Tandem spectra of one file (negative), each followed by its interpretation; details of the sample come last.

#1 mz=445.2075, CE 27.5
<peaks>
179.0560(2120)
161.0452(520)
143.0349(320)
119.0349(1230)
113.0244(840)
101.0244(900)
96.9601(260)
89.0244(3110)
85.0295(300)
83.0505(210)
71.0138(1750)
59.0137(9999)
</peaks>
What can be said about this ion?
Likely formula C21H34O10 ([M-H]-, ion C21H33O10-). Likely class: Prenol lipids.
Peak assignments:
m/z 59.0137 C2H3O2-
m/z 71.0138 C3H3O2-
m/z 89.0244 C3H5O3-
m/z 101.0244 C4H5O3-
m/z 113.0244 C5H5O3-
m/z 119.0349 C4H7O4-
m/z 161.0452 C6H9O5-
m/z 179.0560 C6H11O6-
Structure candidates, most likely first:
CC(C=CC1(O)C(C)(C)CC(OC2OC(CO)C(O)C(O)C2O)CC1(C)O)=CC(=O)O as [M-H]- (5%)
CC(=O)C=CC=C1C(C)(C)CC(OC2OC(CO)C(O)C(O)C2O)CC1(C)O as [M+HCOO]- (4%)
CC(=CCC(COC1OC(CO)C(O)C(O)C1O)C(C)C(=O)O)CC1CC(C)C(=O)O1 as [M-H]- (3%)
not listed (88%)

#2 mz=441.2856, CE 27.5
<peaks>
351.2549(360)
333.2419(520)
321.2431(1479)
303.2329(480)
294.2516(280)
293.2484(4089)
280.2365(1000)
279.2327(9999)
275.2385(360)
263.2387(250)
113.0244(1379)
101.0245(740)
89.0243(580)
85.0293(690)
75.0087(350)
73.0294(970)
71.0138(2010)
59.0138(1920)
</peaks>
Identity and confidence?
The ion is C24H41O7-.
Peak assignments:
m/z 59.0138 C2H3O2-
m/z 71.0138 C3H3O2-
m/z 73.0294 C3H5O2-
m/z 85.0293 C4H5O2-
m/z 89.0243 C3H5O3-
m/z 101.0245 C4H5O3-
m/z 113.0244 C5H5O3-
m/z 279.2327 C18H31O2- (C6H10O5 lost)
m/z 293.2484 C19H33O2- (C5H8O5 lost)
m/z 303.2329 C20H31O2- (C4H10O5 lost)
m/z 321.2431 C20H33O3- (C4H8O4 lost)

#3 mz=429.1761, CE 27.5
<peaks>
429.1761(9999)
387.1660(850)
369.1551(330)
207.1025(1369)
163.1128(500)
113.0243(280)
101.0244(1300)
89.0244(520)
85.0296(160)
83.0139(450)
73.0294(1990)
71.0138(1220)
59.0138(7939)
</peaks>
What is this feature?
Likely formula C20H30O10 ([M-H]-, ion C20H29O10-). Likely class: Fatty Acyls.
Peak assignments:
m/z 59.0138 C2H3O2-
m/z 71.0138 C3H3O2-
m/z 73.0294 C3H5O2-
m/z 83.0139 C4H3O2-
m/z 89.0244 C3H5O3-
m/z 101.0244 C4H5O3-
m/z 163.1128 C11H15O-
m/z 207.1025 C12H15O3-
m/z 369.1551 C18H25O8- (C2H4O2 lost)
m/z 387.1660 C18H27O9- (C2H2O lost)
m/z 429.1761 C20H29O10- (precursor)
Structure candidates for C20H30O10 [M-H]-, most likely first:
CC(=O)OCC1OC(OCCC=CCC2C(=O)CCC2CC(=O)O)C(O)C(O)C1O (in silico) (15%)
not listed (85%)

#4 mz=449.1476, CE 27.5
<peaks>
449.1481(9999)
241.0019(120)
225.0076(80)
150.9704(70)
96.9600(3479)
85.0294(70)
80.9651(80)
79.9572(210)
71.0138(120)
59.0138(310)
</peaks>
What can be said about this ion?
Likely formula C19H30O10S ([M-H]-, ion C19H29O10S-).
Peak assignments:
m/z 59.0138 C2H3O2-
m/z 96.9600 HO4S-
m/z 449.1481 C19H29O10S- (precursor)
Structure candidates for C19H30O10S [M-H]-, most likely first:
CC1=CC(=O)CC(C)(C)C1C=CC(C)OC1OC(CO)C(O)C(OS(=O)(=O)O)C1O (in silico) (6%)
CC1=CC(=O)CC(C)(C)C1C=CC(C)OC1OC(CO)C(OS(=O)(=O)O)C(O)C1O (in silico) (5%)
CC1=CC(=O)CC(C)(C)C1C=CC(C)OC1OC(COS(=O)(=O)O)C(O)C(O)C1O (in silico) (3%)
not listed (86%)

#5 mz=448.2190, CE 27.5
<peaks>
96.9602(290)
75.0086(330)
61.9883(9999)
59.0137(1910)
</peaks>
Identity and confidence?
Formula only (level 4): ion C20H34NO10-; adduct uncertain.
Peak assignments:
m/z 59.0137 C2H3O2-

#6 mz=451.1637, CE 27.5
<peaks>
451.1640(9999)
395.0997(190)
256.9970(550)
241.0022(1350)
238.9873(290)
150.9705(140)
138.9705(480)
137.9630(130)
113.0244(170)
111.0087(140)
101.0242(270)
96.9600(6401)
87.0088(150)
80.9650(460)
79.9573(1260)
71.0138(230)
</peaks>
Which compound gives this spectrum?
Likely formula C19H32O10S ([M-H]-, ion C19H31O10S-).
Peak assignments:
m/z 80.9650 HO3S-
m/z 96.9600 HO4S-
m/z 101.0242 C4H5O3-
m/z 138.9705 C2H3O5S-
m/z 238.9873 C6H7O8S-
m/z 241.0022 C6H9O8S-
m/z 256.9970 C6H9O9S- (C13H22O lost)
m/z 451.1640 C19H31O10S- (precursor)

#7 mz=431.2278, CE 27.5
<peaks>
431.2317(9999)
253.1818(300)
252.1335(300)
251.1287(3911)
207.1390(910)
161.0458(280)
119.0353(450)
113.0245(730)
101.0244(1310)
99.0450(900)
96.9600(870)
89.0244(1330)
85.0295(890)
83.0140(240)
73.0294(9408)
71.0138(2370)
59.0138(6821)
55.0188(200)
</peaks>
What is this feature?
Likely formula C21H36O9 ([M-H]-, ion C21H35O9-). Likely class: Prenol lipids.
Peak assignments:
m/z 59.0138 C2H3O2-
m/z 71.0138 C3H3O2-
m/z 73.0294 C3H5O2-
m/z 85.0295 C4H5O2-
m/z 89.0244 C3H5O3-
m/z 99.0450 C5H7O2-
m/z 101.0244 C4H5O3-
m/z 113.0245 C5H5O3-
m/z 119.0353 C4H7O4-
m/z 207.1390 C13H19O2-
m/z 251.1287 C14H19O4- (C7H16O5 lost)
m/z 431.2317 C21H35O9- (precursor)

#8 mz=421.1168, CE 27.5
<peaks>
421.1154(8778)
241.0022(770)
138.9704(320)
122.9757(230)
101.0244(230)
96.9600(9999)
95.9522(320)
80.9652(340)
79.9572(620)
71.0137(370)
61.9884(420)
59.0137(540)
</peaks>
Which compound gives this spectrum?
No confident match or formula.

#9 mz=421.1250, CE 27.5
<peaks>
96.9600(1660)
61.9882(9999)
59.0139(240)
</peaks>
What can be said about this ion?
Not annotated.

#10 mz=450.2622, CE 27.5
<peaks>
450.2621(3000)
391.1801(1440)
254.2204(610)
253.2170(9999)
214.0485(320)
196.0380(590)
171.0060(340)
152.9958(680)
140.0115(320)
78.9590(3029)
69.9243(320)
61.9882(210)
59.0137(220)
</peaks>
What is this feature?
Fragments are those of a lysophosphatidylethanolamine. Mass fits LPE 16:1, C21H42NO7P, as [M-H]-. The chain is known only by its carbons and double bonds.
Peak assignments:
m/z 78.9590 O3P-
m/z 152.9958 C3H6O5P-
m/z 196.0380 C5H11NO5P-
m/z 253.2170 C16H29O2- (C5H12NO5P lost)
m/z 450.2621 C21H41NO7P- (precursor)

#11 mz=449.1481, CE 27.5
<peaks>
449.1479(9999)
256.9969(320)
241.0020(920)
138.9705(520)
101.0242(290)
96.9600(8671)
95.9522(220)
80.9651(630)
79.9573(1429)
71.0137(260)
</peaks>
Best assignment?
Likely formula C19H30O10S ([M-H]-, ion C19H29O10S-).
Peak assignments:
m/z 80.9651 HO3S-
m/z 96.9600 HO4S-
m/z 138.9705 C2H3O5S-
m/z 241.0020 C6H9O8S-
m/z 449.1479 C19H29O10S- (precursor)
Structure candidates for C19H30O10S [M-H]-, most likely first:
CC1=CC(=O)CC(C)(C)C1C=CC(C)OC1OC(CO)C(O)C(OS(=O)(=O)O)C1O (in silico) (6%)
CC1=CC(=O)CC(C)(C)C1C=CC(C)OC1OC(CO)C(OS(=O)(=O)O)C(O)C1O (in silico) (5%)
CC1=CC(=O)CC(C)(C)C1C=CC(C)OC1OC(COS(=O)(=O)O)C(O)C(O)C1O (in silico) (3%)
not listed (86%)

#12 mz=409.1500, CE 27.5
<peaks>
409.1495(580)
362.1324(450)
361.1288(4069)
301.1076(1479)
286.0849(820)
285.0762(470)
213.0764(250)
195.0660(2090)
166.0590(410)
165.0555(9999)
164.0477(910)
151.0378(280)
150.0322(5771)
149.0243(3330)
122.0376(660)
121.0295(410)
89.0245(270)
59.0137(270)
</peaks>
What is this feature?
Likely formula C20H26O9 ([M-H]-, ion C20H25O9-).
Peak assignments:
m/z 121.0295 C7H5O2-
m/z 149.0243 C8H5O3-
m/z 150.0322 C8H6O3-•
m/z 165.0555 C9H9O3-
m/z 195.0660 C10H11O4-
m/z 361.1288 C19H21O7- (CH4O2 lost)
m/z 409.1495 C20H25O9- (precursor)
Structure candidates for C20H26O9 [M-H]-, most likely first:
COc1cc(C(O)C(CO)Oc2ccc(C(O)C(O)CO)cc2OC)ccc1O (49%)
not listed (51%)

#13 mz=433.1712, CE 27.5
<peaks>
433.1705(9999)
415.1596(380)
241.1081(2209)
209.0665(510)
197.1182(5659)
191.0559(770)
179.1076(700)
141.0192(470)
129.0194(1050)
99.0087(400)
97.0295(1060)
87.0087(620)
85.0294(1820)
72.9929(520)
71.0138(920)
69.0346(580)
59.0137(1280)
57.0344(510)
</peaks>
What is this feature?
Likely formula C19H30O11 ([M-H]-, ion C19H29O11-).
Peak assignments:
m/z 57.0344 C3H5O-
m/z 59.0137 C2H3O2-
m/z 69.0346 C4H5O-
m/z 71.0138 C3H3O2-
m/z 72.9929 C2HO3-
m/z 85.0294 C4H5O2-
m/z 87.0087 C3H3O3-
m/z 97.0295 C5H5O2-
m/z 99.0087 C4H3O3-
m/z 129.0194 C5H5O4-
m/z 141.0192 C6H5O4-
m/z 179.1076 C11H15O2-
m/z 191.0559 C7H11O6-
m/z 197.1182 C11H17O3-
m/z 209.0665 C7H13O7-
m/z 241.1081 C12H17O5- (C7H12O6 lost)
m/z 433.1705 C19H29O11- (precursor)

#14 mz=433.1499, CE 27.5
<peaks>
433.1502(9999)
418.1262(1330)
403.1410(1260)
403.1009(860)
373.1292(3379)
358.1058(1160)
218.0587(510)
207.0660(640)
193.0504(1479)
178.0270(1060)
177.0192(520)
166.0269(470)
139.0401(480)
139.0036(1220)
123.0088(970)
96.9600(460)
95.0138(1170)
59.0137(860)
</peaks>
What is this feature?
The ion is C22H25O9-.
Peak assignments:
m/z 59.0137 C2H3O2-
m/z 95.0138 C5H3O2-
m/z 139.0401 C7H7O3-
m/z 166.0269 C8H6O4-•
m/z 177.0192 C9H5O4-
m/z 178.0270 C9H6O4-•
m/z 193.0504 C10H9O4-
m/z 207.0660 C11H11O4-
m/z 218.0587 C12H10O4-•
m/z 358.1058 C19H18O7-•
m/z 373.1292 C20H21O7- (C2H4O2 lost)
m/z 403.1410 C21H23O8- (CH2O lost)
m/z 433.1502 C22H25O9- (precursor)

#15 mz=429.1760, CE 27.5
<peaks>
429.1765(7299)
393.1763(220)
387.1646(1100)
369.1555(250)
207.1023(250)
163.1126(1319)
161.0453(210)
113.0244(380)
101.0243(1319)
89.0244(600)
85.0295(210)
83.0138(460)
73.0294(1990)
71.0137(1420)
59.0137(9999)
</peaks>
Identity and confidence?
Likely formula C20H30O10 ([M-H]-, ion C20H29O10-). Likely class: Fatty Acyls.
Peak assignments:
m/z 59.0137 C2H3O2-
m/z 71.0137 C3H3O2-
m/z 73.0294 C3H5O2-
m/z 83.0138 C4H3O2-
m/z 89.0244 C3H5O3-
m/z 101.0243 C4H5O3-
m/z 163.1126 C11H15O-
m/z 429.1765 C20H29O10- (precursor)
Structure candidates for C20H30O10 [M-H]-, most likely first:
CC(=O)OCC1OC(OCCC=CCC2C(=O)CCC2CC(=O)O)C(O)C(O)C1O (in silico) (15%)
not listed (85%)

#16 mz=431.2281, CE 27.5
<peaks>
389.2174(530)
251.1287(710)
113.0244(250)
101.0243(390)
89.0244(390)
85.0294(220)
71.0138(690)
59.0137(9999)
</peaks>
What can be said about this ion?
The ion is C21H35O9-.
Peak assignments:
m/z 59.0137 C2H3O2-
m/z 71.0138 C3H3O2-
m/z 251.1287 C14H19O4- (C7H16O5 lost)

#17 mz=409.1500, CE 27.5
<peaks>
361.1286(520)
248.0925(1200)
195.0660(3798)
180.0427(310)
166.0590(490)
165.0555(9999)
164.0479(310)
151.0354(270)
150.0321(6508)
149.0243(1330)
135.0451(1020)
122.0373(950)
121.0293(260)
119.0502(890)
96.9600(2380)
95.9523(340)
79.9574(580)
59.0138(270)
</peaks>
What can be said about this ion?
Likely formula C20H26O9 ([M-H]-, ion C20H25O9-).
Peak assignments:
m/z 119.0502 C8H7O-
m/z 135.0451 C8H7O2-
m/z 149.0243 C8H5O3-
m/z 150.0321 C8H6O3-•
m/z 165.0555 C9H9O3-
m/z 195.0660 C10H11O4-
Structure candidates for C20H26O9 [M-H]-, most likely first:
COc1cc(C(O)C(CO)Oc2ccc(C(O)C(O)CO)cc2OC)ccc1O (49%)
not listed (51%)

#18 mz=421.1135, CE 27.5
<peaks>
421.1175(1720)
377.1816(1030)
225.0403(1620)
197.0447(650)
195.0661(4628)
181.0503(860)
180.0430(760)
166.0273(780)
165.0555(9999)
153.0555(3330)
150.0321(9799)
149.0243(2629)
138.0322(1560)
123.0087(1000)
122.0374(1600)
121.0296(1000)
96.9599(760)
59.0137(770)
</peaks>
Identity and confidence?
Likely formula C20H22O10 ([M-H]-, ion C20H21O10-).
Peak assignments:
m/z 59.0137 C2H3O2-
m/z 121.0296 C7H5O2-
m/z 122.0374 C7H6O2-•
m/z 138.0322 C7H6O3-•
m/z 149.0243 C8H5O3-
m/z 150.0321 C8H6O3-•
m/z 153.0555 C8H9O3-
m/z 165.0555 C9H9O3-
m/z 181.0503 C9H9O4-
m/z 195.0661 C10H11O4-
m/z 225.0403 C10H9O6- (C10H12O4 lost)
m/z 421.1175 C20H21O10- (precursor)

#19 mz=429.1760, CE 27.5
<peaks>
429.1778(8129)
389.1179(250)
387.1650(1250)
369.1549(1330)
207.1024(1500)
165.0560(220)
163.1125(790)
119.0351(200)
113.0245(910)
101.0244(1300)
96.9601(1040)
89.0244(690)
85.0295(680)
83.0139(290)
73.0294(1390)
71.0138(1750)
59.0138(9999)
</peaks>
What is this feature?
The ion is C20H29O10-. Likely class: Fatty Acyls.
Peak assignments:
m/z 59.0138 C2H3O2-
m/z 71.0138 C3H3O2-
m/z 73.0294 C3H5O2-
m/z 85.0295 C4H5O2-
m/z 89.0244 C3H5O3-
m/z 101.0244 C4H5O3-
m/z 113.0245 C5H5O3-
m/z 163.1125 C11H15O-
m/z 207.1024 C12H15O3-
m/z 429.1778 C20H29O10- (precursor)

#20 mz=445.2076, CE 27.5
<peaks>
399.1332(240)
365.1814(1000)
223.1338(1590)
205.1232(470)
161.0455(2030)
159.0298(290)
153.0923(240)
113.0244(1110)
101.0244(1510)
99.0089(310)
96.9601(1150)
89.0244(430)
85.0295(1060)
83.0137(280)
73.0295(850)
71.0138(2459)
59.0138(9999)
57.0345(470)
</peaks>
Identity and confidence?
The ion is C21H33O10-. Likely class: Prenol lipids.
Peak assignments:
m/z 57.0345 C3H5O-
m/z 59.0138 C2H3O2-
m/z 71.0138 C3H3O2-
m/z 73.0295 C3H5O2-
m/z 85.0295 C4H5O2-
m/z 89.0244 C3H5O3-
m/z 101.0244 C4H5O3-
m/z 113.0244 C5H5O3-
m/z 161.0455 C6H9O5-
m/z 205.1232 C13H17O2-
m/z 223.1338 C13H19O3-
m/z 365.1814 C16H29O9- (C5H4O lost)

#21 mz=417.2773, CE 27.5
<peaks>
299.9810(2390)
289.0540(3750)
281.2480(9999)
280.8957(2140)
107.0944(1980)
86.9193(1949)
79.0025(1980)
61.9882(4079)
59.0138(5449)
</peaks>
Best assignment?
Unassigned.

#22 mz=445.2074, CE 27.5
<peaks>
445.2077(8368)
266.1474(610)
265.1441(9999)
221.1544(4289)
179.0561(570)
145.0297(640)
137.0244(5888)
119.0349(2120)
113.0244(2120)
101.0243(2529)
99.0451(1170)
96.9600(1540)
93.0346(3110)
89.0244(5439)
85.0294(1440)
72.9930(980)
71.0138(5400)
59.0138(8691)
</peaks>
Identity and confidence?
Likely formula C21H34O10 ([M-H]-, ion C21H33O10-).
Peak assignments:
m/z 59.0138 C2H3O2-
m/z 71.0138 C3H3O2-
m/z 72.9930 C2HO3-
m/z 85.0294 C4H5O2-
m/z 89.0244 C3H5O3-
m/z 93.0346 C6H5O-
m/z 99.0451 C5H7O2-
m/z 101.0243 C4H5O3-
m/z 113.0244 C5H5O3-
m/z 119.0349 C4H7O4-
m/z 137.0244 C7H5O3-
m/z 145.0297 C9H5O2-
m/z 179.0561 C6H11O6-
m/z 221.1544 C14H21O2-
m/z 265.1441 C15H21O4- (C6H12O6 lost)
m/z 445.2077 C21H33O10- (precursor)
Structure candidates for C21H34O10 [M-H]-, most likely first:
CC(=O)C1CC(C(C)(C)OC2OC(CO)C(O)C(O)C2O)CCC2(CO)OC(=O)CC12 (15%)
CC(C=CC1(O)C(C)(C)CC(OC2OC(CO)C(O)C(O)C2O)CC1(C)O)=CC(=O)O (4%)
not listed (81%)

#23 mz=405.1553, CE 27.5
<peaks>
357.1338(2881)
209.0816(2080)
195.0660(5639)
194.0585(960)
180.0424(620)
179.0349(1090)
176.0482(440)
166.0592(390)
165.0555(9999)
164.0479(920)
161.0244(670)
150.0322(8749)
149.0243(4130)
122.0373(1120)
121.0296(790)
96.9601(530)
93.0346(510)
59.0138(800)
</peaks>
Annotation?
The ion is C21H25O8-.
Peak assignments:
m/z 59.0138 C2H3O2-
m/z 93.0346 C6H5O-
m/z 121.0296 C7H5O2-
m/z 122.0373 C7H6O2-•
m/z 149.0243 C8H5O3-
m/z 150.0322 C8H6O3-•
m/z 161.0244 C9H5O3-
m/z 165.0555 C9H9O3-
m/z 179.0349 C9H7O4-
m/z 195.0660 C10H11O4-
m/z 209.0816 C11H13O4- (C10H12O4 lost)

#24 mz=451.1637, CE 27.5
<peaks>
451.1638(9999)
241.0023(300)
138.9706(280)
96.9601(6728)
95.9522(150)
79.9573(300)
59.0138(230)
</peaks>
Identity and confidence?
Likely formula C19H32O10S ([M-H]-, ion C19H31O10S-).
Peak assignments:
m/z 96.9601 HO4S-
m/z 138.9706 C2H3O5S-
m/z 241.0023 C6H9O8S-
m/z 451.1638 C19H31O10S- (precursor)

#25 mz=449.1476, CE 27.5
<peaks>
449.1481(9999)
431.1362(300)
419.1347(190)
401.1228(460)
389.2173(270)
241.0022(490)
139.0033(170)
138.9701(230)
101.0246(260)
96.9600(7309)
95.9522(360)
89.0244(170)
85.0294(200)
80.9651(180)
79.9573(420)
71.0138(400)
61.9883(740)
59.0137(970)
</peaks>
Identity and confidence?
The ion is C19H29O10S-.
Peak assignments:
m/z 59.0137 C2H3O2-
m/z 71.0138 C3H3O2-
m/z 96.9600 HO4S-
m/z 241.0022 C6H9O8S-
m/z 449.1481 C19H29O10S- (precursor)

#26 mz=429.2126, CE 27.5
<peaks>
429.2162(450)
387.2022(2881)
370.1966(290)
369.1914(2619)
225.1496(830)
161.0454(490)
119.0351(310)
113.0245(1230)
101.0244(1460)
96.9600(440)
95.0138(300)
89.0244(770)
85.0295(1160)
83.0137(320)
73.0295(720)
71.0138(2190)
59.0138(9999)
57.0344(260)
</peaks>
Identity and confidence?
The ion is C21H33O9-.
Peak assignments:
m/z 59.0138 C2H3O2-
m/z 71.0138 C3H3O2-
m/z 73.0295 C3H5O2-
m/z 85.0295 C4H5O2-
m/z 89.0244 C3H5O3-
m/z 101.0244 C4H5O3-
m/z 113.0245 C5H5O3-
m/z 161.0454 C6H9O5-
m/z 225.1496 C13H21O3-
m/z 369.1914 C19H29O7- (C2H4O2 lost)
m/z 387.2022 C19H31O8- (C2H2O lost)
m/z 429.2162 C21H33O9- (precursor)

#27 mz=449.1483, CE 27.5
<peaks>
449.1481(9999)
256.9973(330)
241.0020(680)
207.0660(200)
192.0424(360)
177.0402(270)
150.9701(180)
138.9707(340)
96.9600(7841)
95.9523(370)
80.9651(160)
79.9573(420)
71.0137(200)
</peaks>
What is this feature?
Likely formula C19H30O10S ([M-H]-, ion C19H29O10S-).
Peak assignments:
m/z 96.9600 HO4S-
m/z 138.9707 C2H3O5S-
m/z 241.0020 C6H9O8S-
m/z 256.9973 C6H9O9S- (C13H20O lost)
m/z 449.1481 C19H29O10S- (precursor)
Structure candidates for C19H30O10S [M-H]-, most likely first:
CC1=CC(=O)CC(C)(C)C1C=CC(C)OC1OC(CO)C(O)C(OS(=O)(=O)O)C1O (in silico) (6%)
CC1=CC(=O)CC(C)(C)C1C=CC(C)OC1OC(CO)C(OS(=O)(=O)O)C(O)C1O (in silico) (5%)
CC1=CC(=O)CC(C)(C)C1C=CC(C)OC1OC(COS(=O)(=O)O)C(O)C(O)C1O (in silico) (3%)
not listed (86%)

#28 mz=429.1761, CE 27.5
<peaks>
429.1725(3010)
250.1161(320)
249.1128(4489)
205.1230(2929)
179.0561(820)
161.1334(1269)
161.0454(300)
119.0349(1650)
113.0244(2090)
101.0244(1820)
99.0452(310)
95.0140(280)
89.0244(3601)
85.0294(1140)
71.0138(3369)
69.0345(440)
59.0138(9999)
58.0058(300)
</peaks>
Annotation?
Likely formula C20H30O10 ([M-H]-, ion C20H29O10-).
Peak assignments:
m/z 59.0138 C2H3O2-
m/z 69.0345 C4H5O-
m/z 71.0138 C3H3O2-
m/z 85.0294 C4H5O2-
m/z 89.0244 C3H5O3-
m/z 101.0244 C4H5O3-
m/z 113.0244 C5H5O3-
m/z 119.0349 C4H7O4-
m/z 161.1334 C12H17-
m/z 179.0561 C6H11O6-
m/z 205.1230 C13H17O2-
m/z 249.1128 C14H17O4- (C6H12O6 lost)
m/z 429.1725 C20H29O10- (precursor)
Structure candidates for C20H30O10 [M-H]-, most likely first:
CC(C=CC(=O)O)=CC=CCC(OC1OC(CO)C(O)C(O)C1O)C(C)CC(=O)O (40%)
not listed (60%)

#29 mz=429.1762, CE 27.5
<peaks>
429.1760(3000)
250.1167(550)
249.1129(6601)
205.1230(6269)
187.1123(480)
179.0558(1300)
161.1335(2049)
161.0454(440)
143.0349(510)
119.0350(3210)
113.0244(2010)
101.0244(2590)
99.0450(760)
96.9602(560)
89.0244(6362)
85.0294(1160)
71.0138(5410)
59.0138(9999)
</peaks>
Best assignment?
Likely formula C20H30O10 ([M-H]-, ion C20H29O10-).
Peak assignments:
m/z 59.0138 C2H3O2-
m/z 71.0138 C3H3O2-
m/z 85.0294 C4H5O2-
m/z 89.0244 C3H5O3-
m/z 99.0450 C5H7O2-
m/z 101.0244 C4H5O3-
m/z 113.0244 C5H5O3-
m/z 119.0350 C4H7O4-
m/z 143.0349 C6H7O4-
m/z 161.0454 C6H9O5-
m/z 161.1335 C12H17-
m/z 179.0558 C6H11O6-
m/z 187.1123 C13H15O-
m/z 205.1230 C13H17O2-
m/z 249.1129 C14H17O4- (C6H12O6 lost)
m/z 429.1760 C20H29O10- (precursor)
Structure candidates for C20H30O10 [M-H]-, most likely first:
CC(C=CC(=O)O)=CC=CCC(OC1OC(CO)C(O)C(O)C1O)C(C)CC(=O)O (40%)
not listed (60%)

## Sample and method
Species named by the depositors: Bassia scoparia
MS platform: Q Exactive
Title: Reference metabolome of Bassia scoparia, several tissues, redundant spectra removed
